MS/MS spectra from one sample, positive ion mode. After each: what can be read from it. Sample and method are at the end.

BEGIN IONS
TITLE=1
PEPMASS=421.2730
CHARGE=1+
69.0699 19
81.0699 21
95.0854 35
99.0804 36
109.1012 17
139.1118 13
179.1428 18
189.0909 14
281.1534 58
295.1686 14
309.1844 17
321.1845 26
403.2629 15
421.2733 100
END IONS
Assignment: The ion is best explained as C28H37O3+. Elutes at 360 s.
Fragment ions: 69.0699 C5H9+ | 81.0699 C6H9+ | 95.0854 C7H11+ | 99.0804 C6H11O+ | 109.1012 C8H13+ | 139.1118 C9H15O+ | 179.1428 C12H19O+ | 189.0909 C12H13O2+ | 281.1534 C19H21O2+ | 295.1686 C20H23O2+ | 309.1844 C21H25O2+ | 321.1845 C22H25O2+ | 403.2629 C28H35O2+ | 421.2733 C28H37O3+ precursor

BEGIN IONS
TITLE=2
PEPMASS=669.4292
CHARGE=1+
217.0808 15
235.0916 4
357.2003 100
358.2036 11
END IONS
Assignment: Unassigned. Elutes at 356 s.

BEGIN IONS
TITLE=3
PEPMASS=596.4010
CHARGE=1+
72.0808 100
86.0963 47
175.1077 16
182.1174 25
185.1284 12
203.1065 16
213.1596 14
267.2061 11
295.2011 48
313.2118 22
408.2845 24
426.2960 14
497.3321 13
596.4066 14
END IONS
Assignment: C30H54N5O7+; most likely C30H53N5O7 as [M+H]+. No structure assigned. Elutes at 360 s.
Fragment ions: 72.0808 C4H10N+ | 86.0963 C5H12N+ | 175.1077 C7H15N2O3+ | 182.1174 C10H16NO2+ | 185.1284 C9H17N2O2+ | 203.1065 C13H15O2+ | 213.1596 C11H21N2O2+ | 267.2061 C15H27N2O2+ | 295.2011 C16H27N2O3+ | 313.2118 C16H29N2O4+ | 408.2845 C22H38N3O4+ | 426.2960 C22H40N3O5+ | 497.3321 C25H45N4O6+ | 596.4066 C30H54N5O7+ precursor
Chance of each structure for C30H53N5O7 [M+H]+: Isariin B, CCCCCCC1CC(=O)NCC(=O)NC(C(C)C)C(=O)NC(CC(C)C)C(=O)NC(C)C(=O)NC(C(C)C)C(=O)O1: 0.29 | CCCCC(C)C1CC(=O)NCC(=O)NC(C(C)C)C(=O)NC(CC(C)C)C(=O)NC(C)C(=O)NC(C(C)C)C(=O)O1: 0.19 | other: 0.52

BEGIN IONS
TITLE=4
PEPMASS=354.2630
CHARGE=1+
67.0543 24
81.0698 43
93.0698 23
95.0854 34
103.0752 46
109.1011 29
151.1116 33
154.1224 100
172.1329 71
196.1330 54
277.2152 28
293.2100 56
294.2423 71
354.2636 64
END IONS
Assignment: Composition C20H36NO4+; not identified further. Elutes at 355 s.
Fragment ions: 67.0543 C5H7+ | 81.0698 C6H9+ | 93.0698 C7H9+ | 95.0854 C7H11+ | 103.0752 C5H11O2+ | 109.1011 C8H13+ | 151.1116 C10H15O+ | 154.1224 C9H16NO+ | 172.1329 C9H18NO2+ | 196.1330 C11H18NO2+ | 277.2152 C18H29O2+ | 293.2100 C18H29O3+ | 294.2423 C18H32NO2+ | 354.2636 C20H36NO4+ precursor

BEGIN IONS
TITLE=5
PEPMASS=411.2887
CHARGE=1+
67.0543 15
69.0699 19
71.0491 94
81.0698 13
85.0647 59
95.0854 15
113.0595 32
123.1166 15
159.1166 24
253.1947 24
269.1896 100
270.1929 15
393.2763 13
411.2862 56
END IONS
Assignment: No annotation. Elutes at 357 s.

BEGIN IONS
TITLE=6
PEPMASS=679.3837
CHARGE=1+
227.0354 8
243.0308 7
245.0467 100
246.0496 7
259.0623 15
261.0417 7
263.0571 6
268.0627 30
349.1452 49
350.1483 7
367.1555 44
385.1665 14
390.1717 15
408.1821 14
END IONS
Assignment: Not annotated. Elutes at 356 s.

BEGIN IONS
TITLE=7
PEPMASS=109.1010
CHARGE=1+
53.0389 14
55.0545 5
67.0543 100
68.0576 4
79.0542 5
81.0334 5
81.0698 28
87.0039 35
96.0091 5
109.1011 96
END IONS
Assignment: Composition C8H13+; not identified further. Possibly formed in the source. Elutes at 359 s.
Fragment ions: 53.0389 C4H5+ | 55.0545 C4H7+ | 67.0543 C5H7+ | 79.0542 C6H7+ | 81.0698 C6H9+ | 109.1011 C8H13+ precursor

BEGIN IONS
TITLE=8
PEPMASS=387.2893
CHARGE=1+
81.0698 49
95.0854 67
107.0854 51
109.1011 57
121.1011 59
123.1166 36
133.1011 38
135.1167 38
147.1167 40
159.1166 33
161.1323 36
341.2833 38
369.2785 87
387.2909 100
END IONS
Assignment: Composition C25H39O3+; not identified further. Elutes at 361 s.
Fragment ions: 81.0698 C6H9+ | 95.0854 C7H11+ | 107.0854 C8H11+ | 109.1011 C8H13+ | 123.1166 C9H15+ | 133.1011 C10H13+ | 135.1167 C10H15+ | 147.1167 C11H15+ | 159.1166 C12H15+ | 161.1323 C12H17+ | 341.2833 C24H37O+ | 369.2785 C25H37O2+ | 387.2909 C25H39O3+ precursor

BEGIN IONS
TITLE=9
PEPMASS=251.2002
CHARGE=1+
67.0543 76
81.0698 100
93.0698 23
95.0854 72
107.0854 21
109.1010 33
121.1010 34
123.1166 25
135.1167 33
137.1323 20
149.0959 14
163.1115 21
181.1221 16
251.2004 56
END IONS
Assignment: Composition C16H27O2+; not identified further. Elutes at 358 s.
Fragment ions: 67.0543 C5H7+ | 81.0698 C6H9+ | 93.0698 C7H9+ | 95.0854 C7H11+ | 107.0854 C8H11+ | 109.1010 C8H13+ | 123.1166 C9H15+ | 135.1167 C10H15+ | 137.1323 C10H17+ | 149.0959 C10H13O+ | 163.1115 C11H15O+ | 181.1221 C11H17O2+ | 251.2004 C16H27O2+ precursor

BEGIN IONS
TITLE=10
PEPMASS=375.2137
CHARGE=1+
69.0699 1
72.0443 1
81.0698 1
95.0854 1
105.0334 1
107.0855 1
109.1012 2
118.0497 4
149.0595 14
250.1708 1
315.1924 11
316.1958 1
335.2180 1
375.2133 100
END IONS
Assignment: C20H32NaO5+; most likely C20H32O5 as [M+Na]+. No structure assigned. Elutes at 359 s.
Fragment ions: 69.0699 C5H9+ | 81.0698 C6H9+ | 95.0854 C7H11+ | 105.0334 C7H5O+ | 107.0855 C8H11+ | 109.1012 C8H13+ | 149.0595 C9H9O2+ | 315.1924 C18H28NaO3+ | 375.2133 C20H32NaO5+ precursor

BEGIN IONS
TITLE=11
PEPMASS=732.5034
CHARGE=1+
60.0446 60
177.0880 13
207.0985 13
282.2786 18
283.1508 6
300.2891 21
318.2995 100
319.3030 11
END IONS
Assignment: No confident match or formula. Elutes at 355 s.

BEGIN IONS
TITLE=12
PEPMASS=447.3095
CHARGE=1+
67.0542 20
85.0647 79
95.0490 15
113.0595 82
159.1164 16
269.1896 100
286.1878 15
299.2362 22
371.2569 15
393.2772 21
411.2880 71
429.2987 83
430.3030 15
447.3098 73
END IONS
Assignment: Composition C27H43O5+; not identified further. Likely class: Steroids and steroid derivatives. Elutes at 356 s.
Fragment ions: 67.0542 C5H7+ | 85.0647 C5H9O+ | 95.0490 C6H7O+ | 113.0595 C6H9O2+ | 159.1164 C12H15+ | 269.1896 C19H25O+ | 299.2362 C21H31O+ | 371.2569 C24H35O3+ | 393.2772 C27H37O2+ | 411.2880 C27H39O3+ | 429.2987 C27H41O4+ | 447.3098 C27H43O5+ precursor

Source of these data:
Organism: Alternaria
Acquired on: Q Exactive
Preparation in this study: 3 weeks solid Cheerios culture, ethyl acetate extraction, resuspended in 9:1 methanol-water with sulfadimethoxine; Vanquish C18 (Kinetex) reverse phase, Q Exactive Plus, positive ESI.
Time: 3 weeks
Method: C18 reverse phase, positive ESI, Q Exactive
Material: fungal culture extract
Extract: ethyl acetate
Dataset: Chemical and Genetic Fungal Diversity
